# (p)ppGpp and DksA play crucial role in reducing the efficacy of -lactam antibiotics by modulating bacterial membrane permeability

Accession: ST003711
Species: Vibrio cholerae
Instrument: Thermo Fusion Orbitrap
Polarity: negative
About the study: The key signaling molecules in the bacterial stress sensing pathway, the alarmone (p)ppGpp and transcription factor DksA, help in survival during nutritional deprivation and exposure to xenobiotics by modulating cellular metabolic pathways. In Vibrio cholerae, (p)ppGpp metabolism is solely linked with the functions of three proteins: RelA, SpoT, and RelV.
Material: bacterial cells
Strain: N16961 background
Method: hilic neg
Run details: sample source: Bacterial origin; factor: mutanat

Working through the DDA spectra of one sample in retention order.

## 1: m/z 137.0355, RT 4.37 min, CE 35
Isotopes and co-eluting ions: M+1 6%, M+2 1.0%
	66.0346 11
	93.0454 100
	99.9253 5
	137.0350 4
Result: Ion C6H5N2O2-, likely [M-H]- of C6H6N2O2; structure open. Confidence 0.98.
Candidates for C6H6N2O2 [M-H]-, with the chance of each: Urocanic acid, O=C(O)C=Cc1cnc[nH]1: 0.26; 2-aminonicotinic acid, Nc1ncccc1C(=O)O: 0.08; 6-aminonicotinic acid, Nc1ccc(C(=O)O)cn1: 0.03; other: 0.63
Annotated peaks: 66.0346 C4H4N- (loss of C2HNO2); 93.0454 C5H5N2- (loss of CO2); 137.0350 C6H5N2O2- (precursor)

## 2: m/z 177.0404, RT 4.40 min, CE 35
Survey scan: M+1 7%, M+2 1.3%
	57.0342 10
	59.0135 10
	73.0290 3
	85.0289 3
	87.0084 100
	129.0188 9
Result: Neutral formula C6H10O6 ([M-H]-); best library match 2-keto-3-deoxy-d-gluconic acid, SMILES O=C(O)C(=O)CC(O)C(O)CO.
Annotated peaks: 57.0342 C3H5O-; 59.0135 C2H3O2- acetate or sugar cross-ring ion; 73.0290 C3H5O2-; 85.0289 C4H5O2- (loss of C2H4O4); 87.0084 C3H3O3- (loss of C3H6O3); 129.0188 C5H5O4- (loss of CH4O2)

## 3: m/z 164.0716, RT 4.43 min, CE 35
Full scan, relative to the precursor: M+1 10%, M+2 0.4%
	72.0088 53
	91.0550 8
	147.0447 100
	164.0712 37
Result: [M-H]- of C9H11NO2: Phenylalanine, NC(Cc1ccccc1)C(=O)O. Confidence 0.97.
Candidates for C9H11NO2 [M-H]-, with the chance of each: Phenylalanine, NC(Cc1ccccc1)C(=O)O: 0.97; other: 0.03
Annotated peaks: 72.0088 C2H2NO2- (loss of C7H8); 91.0550 C7H7- (piece *Cc1ccccc1); 147.0447 C9H7O2- (loss of NH3); 164.0712 C9H10NO2- (precursor)

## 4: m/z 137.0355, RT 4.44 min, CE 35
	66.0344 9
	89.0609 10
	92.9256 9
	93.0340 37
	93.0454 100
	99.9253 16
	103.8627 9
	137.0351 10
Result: The ion is C6H5N2O2-. Confidence 0.99.
Annotated peaks: 66.0344 C4H4N- (loss of C2HNO2); 93.0454 C5H5N2- (loss of CO2); 137.0351 C6H5N2O2- (precursor)

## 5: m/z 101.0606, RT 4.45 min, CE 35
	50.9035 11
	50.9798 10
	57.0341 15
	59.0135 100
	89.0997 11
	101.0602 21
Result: The ion is C5H9O2-. Confidence 1.00.
Annotated peaks: 57.0341 C3H5O- (loss of C2H4O); 59.0135 C2H3O2- (loss of C3H6); 101.0602 C5H9O2- (precursor)

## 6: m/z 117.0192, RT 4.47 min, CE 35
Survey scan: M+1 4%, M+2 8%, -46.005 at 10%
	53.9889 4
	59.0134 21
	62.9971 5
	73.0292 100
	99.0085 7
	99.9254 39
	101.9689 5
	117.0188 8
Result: The ion is C4H5O4-. Confidence 1.00.
Annotated peaks: 59.0134 C2H3O2- (loss of C2H2O2); 73.0292 C3H5O2- (loss of CO2); 99.0085 C4H3O3- (loss of H2O); 117.0188 C4H5O4- (precursor)

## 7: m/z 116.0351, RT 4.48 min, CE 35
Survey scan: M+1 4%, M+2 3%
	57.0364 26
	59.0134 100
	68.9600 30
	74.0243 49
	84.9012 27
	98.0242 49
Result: Ion formula probably C4H6NO3-. Confidence 0.78.
Annotated peaks: 59.0134 C2H3O2- (loss of C2H3NO); 74.0243 C2H4NO2- (loss of C2H2O); 98.0242 C4H4NO2- (loss of H2O)

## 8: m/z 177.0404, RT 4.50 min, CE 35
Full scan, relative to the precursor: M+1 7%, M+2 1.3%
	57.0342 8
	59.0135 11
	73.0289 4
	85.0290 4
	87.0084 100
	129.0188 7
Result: [M-H]-, C6H10O6, C(O)C(O)C(O)CC(=O)C(=O)O, 2-keto-3-deoxy-d-gluconic acid [level 2].
Annotated peaks: 57.0342 C3H5O-; 59.0135 C2H3O2- acetate or sugar cross-ring ion; 73.0289 C3H5O2-; 85.0290 C4H5O2- (loss of C2H4O4); 87.0084 C3H3O3- (loss of C3H6O3); 129.0188 C5H5O4- (loss of CH4O2)

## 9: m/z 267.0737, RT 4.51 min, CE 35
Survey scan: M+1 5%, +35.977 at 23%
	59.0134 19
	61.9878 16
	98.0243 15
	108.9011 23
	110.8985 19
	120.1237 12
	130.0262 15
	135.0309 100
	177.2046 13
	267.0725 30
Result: The ion is C10H11N4O5-. Confidence 0.99.
Annotated peaks: 59.0134 C2H3O2-; 98.0243 C4H4NO2-; 130.0262 C3H4N3O3-; 135.0309 C5H3N4O-; 267.0725 C10H11N4O5- (precursor)

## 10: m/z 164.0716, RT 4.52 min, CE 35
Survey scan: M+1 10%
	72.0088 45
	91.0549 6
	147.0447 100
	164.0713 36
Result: [M-H]- of C9H11NO2: Phenylalanine, NC(Cc1ccccc1)C(=O)O. Confidence 0.97.
Candidates for C9H11NO2 [M-H]-, with the chance of each: Phenylalanine, NC(Cc1ccccc1)C(=O)O: 0.97; other: 0.03
Annotated peaks: 72.0088 C2H2NO2- (loss of C7H8); 91.0549 C7H7- (piece *Cc1ccccc1); 147.0447 C9H7O2- (loss of NH3); 164.0713 C9H10NO2- (precursor)

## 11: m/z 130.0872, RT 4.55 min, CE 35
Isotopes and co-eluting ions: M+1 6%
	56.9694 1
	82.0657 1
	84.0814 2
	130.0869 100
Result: The ion is C6H12NO2-. Confidence 1.00.
Annotated peaks: 82.0657 C5H8N- (loss of CH4O2); 84.0814 C5H10N- (loss of CH2O2); 130.0869 C6H12NO2- (precursor)

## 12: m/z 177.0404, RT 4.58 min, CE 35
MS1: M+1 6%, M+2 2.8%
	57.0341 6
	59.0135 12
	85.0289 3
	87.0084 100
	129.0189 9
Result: C6H10O6, seen as [M-H]-. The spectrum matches 2-keto-3-deoxy-d-gluconic acid, O=C(O)C(=O)CC(O)C(O)CO (MSI level 2).
Annotated peaks: 57.0341 C3H5O-; 59.0135 C2H3O2- acetate or sugar cross-ring ion; 85.0289 C4H5O2- (loss of C2H4O4); 87.0084 C3H3O3- (loss of C3H6O3); 129.0189 C5H5O4- (loss of CH4O2)

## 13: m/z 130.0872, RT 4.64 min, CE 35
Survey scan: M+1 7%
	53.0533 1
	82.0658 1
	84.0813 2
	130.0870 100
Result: The ion is C6H12NO2-. Confidence 0.96.
Annotated peaks: 82.0658 C5H8N- (loss of CH4O2); 84.0813 C5H10N- (loss of CH2O2); 130.0870 C6H12NO2- (precursor)

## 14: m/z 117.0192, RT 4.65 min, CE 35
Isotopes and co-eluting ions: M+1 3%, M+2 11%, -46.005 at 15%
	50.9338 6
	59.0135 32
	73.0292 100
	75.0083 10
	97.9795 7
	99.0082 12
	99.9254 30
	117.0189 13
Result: The ion is C4H5O4-. Confidence 1.00.
Annotated peaks: 59.0135 C2H3O2- (loss of C2H2O2); 73.0292 C3H5O2- (loss of CO2); 75.0083 C2H3O3- (loss of C2H2O); 99.0082 C4H3O3- (loss of H2O); 117.0189 C4H5O4- (precursor)

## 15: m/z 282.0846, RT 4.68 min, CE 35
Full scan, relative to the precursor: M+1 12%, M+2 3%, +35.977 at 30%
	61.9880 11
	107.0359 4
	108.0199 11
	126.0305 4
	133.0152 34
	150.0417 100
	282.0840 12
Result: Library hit: Guanosine; C10H13N5O5; [M-H]-; Nc1nc(=O)c2ncn(C3OC(CO)C(O)C3O)c2[nH]1.
Annotated peaks: 107.0359 C4H3N4-; 108.0199 C4H2N3O-; 126.0305 C4H4N3O2-; 150.0417 C5H4N5O- (piece *n1cnc2c(=O)nc(N)[nH]c21); 282.0840 C10H12N5O5- (precursor)

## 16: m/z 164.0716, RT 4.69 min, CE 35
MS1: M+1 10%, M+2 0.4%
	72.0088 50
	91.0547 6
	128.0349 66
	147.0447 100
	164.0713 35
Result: [M-H]- of C9H11NO2: Phenylalanine, NC(Cc1ccccc1)C(=O)O. Class: Carboxylic acids and derivatives. Confidence 0.94.
Candidates for C9H11NO2 [M-H]-, with the chance of each: Phenylalanine, NC(Cc1ccccc1)C(=O)O: 0.94; other: 0.06
Annotated peaks: 72.0088 C2H2NO2- (loss of C7H8); 91.0547 C7H7- (piece *Cc1ccccc1); 147.0447 C9H7O2- (loss of NH3); 164.0713 C9H10NO2- (precursor)

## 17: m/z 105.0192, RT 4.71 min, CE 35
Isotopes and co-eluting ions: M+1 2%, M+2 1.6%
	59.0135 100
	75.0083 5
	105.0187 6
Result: The ion is C3H5O4-. Confidence 1.00.
Annotated peaks: 59.0135 C2H3O2- (loss of CH2O2); 75.0083 C2H3O3- (loss of CH2O); 105.0187 C3H5O4- (precursor)

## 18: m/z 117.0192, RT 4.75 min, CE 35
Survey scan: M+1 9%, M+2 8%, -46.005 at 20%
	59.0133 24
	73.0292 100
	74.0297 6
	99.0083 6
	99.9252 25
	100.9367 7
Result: The ion is C4H5O4-. Confidence 1.00.
Annotated peaks: 59.0133 C2H3O2- (loss of C2H2O2); 73.0292 C3H5O2- (loss of CO2); 99.0083 C4H3O3- (loss of H2O)

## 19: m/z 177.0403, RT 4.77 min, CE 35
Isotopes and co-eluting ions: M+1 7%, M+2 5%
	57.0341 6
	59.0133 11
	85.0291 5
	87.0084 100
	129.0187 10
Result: [M-H]- of 2-keto-3-deoxy-d-gluconic acid (C6H10O6); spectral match. O=C(O)C(=O)CC(O)C(O)CO.
Annotated peaks: 57.0341 C3H5O-; 59.0133 C2H3O2- acetate or sugar cross-ring ion; 85.0291 C4H5O2- (loss of C2H4O4); 87.0084 C3H3O3- (loss of C3H6O3); 129.0187 C5H5O4- (loss of CH4O2)

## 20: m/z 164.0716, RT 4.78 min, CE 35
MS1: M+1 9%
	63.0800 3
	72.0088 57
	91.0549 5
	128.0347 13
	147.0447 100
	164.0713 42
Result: [M-H]- of C9H11NO2: Phenylalanine, NC(Cc1ccccc1)C(=O)O. Confidence 0.94.
Candidates for C9H11NO2 [M-H]-, with the chance of each: Phenylalanine, NC(Cc1ccccc1)C(=O)O: 0.94; other: 0.06
Annotated peaks: 72.0088 C2H2NO2- (loss of C7H8); 91.0549 C7H7- (piece *Cc1ccccc1); 147.0447 C9H7O2- (loss of NH3); 164.0713 C9H10NO2- (precursor)

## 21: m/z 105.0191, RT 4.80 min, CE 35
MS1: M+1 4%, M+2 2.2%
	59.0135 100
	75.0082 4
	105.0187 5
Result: The ion is C3H5O4-. Confidence 1.00.
Annotated peaks: 59.0135 C2H3O2- (loss of CH2O2); 105.0187 C3H5O4- (precursor)

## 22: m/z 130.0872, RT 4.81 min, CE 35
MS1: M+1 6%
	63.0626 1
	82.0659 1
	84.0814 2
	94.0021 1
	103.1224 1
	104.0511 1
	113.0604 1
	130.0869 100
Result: The ion is C6H12NO2-. Confidence 0.99.
Annotated peaks: 82.0659 C5H8N- (loss of CH4O2); 84.0814 C5H10N- (loss of CH2O2); 113.0604 C6H9O2- (loss of NH3); 130.0869 C6H12NO2- (precursor)

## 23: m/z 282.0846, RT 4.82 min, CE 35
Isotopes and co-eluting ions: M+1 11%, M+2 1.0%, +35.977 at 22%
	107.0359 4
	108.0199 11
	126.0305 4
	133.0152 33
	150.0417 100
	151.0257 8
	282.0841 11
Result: Neutral formula C10H13N5O5 ([M-H]-); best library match Guanosine, SMILES Nc1nc(=O)c2ncn(C3OC(CO)C(O)C3O)c2[nH]1.
Annotated peaks: 107.0359 C4H3N4-; 108.0199 C4H2N3O-; 126.0305 C4H4N3O2-; 150.0417 C5H4N5O- (piece *n1cnc2c(=O)nc(N)[nH]c21); 282.0841 C10H12N5O5- (precursor)

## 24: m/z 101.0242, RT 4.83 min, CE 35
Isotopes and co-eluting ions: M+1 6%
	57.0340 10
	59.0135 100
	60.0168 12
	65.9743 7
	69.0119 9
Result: The ion is C4H5O3-. Confidence 0.97.
Annotated peaks: 57.0340 C3H5O- (loss of CO2); 59.0135 C2H3O2- (loss of C2H2O)

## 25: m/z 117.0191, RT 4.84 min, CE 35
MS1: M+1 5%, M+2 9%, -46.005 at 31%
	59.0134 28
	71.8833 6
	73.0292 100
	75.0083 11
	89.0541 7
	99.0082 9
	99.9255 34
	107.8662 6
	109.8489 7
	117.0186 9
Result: The ion is C4H5O4-. Confidence 1.00.
Annotated peaks: 59.0134 C2H3O2- (loss of C2H2O2); 73.0292 C3H5O2- (loss of CO2); 75.0083 C2H3O3- (loss of C2H2O); 99.0082 C4H3O3- (loss of H2O); 117.0186 C4H5O4- (precursor)

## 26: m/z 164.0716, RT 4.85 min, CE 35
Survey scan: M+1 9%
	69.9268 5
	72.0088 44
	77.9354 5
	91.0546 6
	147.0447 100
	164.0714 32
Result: [M-H]- of C9H11NO2: Phenylalanine, NC(Cc1ccccc1)C(=O)O. Confidence 0.97.
Candidates for C9H11NO2 [M-H]-, with the chance of each: Phenylalanine, NC(Cc1ccccc1)C(=O)O: 0.97; other: 0.03
Annotated peaks: 72.0088 C2H2NO2- (loss of C7H8); 91.0546 C7H7- (piece *Cc1ccccc1); 147.0447 C9H7O2- (loss of NH3); 164.0714 C9H10NO2- (precursor)

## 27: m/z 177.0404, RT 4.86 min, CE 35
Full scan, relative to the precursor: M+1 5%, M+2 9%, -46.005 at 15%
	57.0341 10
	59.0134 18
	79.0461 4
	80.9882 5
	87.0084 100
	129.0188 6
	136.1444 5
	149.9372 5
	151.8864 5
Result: The ion is C6H9O6-. Confidence 1.00.
Annotated peaks: 57.0341 C3H5O-; 59.0134 C2H3O2-; 87.0084 C3H3O3- (loss of C3H6O3); 129.0188 C5H5O4- (loss of CH4O2)

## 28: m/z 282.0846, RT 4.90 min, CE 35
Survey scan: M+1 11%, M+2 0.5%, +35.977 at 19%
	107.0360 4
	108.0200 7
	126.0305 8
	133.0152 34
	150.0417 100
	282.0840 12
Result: Level 2: Guanosine | C10H13N5O5 | [M-H]- | Nc1nc(=O)c2ncn(C3OC(CO)C(O)C3O)c2[nH]1.
Annotated peaks: 107.0360 C4H3N4-; 108.0200 C4H2N3O-; 126.0305 C4H4N3O2-; 150.0417 C5H4N5O- (piece *n1cnc2c(=O)nc(N)[nH]c21); 282.0840 C10H12N5O5- (precursor)

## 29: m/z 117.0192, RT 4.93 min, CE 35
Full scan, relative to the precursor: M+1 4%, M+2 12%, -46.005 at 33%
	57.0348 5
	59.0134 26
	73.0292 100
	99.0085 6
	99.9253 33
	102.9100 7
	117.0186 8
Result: The ion is C4H5O4-. Confidence 1.00.
Annotated peaks: 59.0134 C2H3O2- (loss of C2H2O2); 73.0292 C3H5O2- (loss of CO2); 99.0085 C4H3O3- (loss of H2O); 117.0186 C4H5O4- (precursor)

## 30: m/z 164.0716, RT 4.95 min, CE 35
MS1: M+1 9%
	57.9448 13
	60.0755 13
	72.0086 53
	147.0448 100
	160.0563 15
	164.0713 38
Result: Ion C9H10NO2-, likely [M-H]- of C9H11NO2; structure open. Confidence 0.97.
Candidates for C9H11NO2 [M-H]-, with the chance of each: Phenylalanine, NC(Cc1ccccc1)C(=O)O: 0.32; other: 0.68
Annotated peaks: 72.0086 C2H2NO2- (loss of C7H8); 147.0448 C9H7O2- (loss of NH3); 164.0713 C9H10NO2- (precursor)

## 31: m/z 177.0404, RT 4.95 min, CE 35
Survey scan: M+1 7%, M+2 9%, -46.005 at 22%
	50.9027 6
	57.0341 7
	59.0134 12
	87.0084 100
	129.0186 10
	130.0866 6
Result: The ion is C6H9O6-. Class: Keto acids and derivatives. Confidence 1.00.
Annotated peaks: 57.0341 C3H5O-; 59.0134 C2H3O2-; 87.0084 C3H3O3- (loss of C3H6O3); 129.0186 C5H5O4- (loss of CH4O2)

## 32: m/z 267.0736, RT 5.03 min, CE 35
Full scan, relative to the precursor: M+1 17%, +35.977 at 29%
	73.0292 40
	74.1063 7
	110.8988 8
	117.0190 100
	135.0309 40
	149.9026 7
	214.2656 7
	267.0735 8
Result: The ion is C10H11N4O5-. Confidence 1.00.
Annotated peaks: 73.0292 C3H5O2-; 117.0190 C4H5O4-; 135.0309 C5H3N4O-; 267.0735 C10H11N4O5- (precursor)

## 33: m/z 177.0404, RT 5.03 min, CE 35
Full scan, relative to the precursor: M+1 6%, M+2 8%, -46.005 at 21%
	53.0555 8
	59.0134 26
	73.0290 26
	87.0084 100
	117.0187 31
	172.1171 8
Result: The ion is C6H9O6-. Confidence 1.00.
Annotated peaks: 59.0134 C2H3O2-; 73.0290 C3H5O2-; 87.0084 C3H3O3- (loss of C3H6O3); 117.0187 C4H5O4- (loss of C2H4O2)
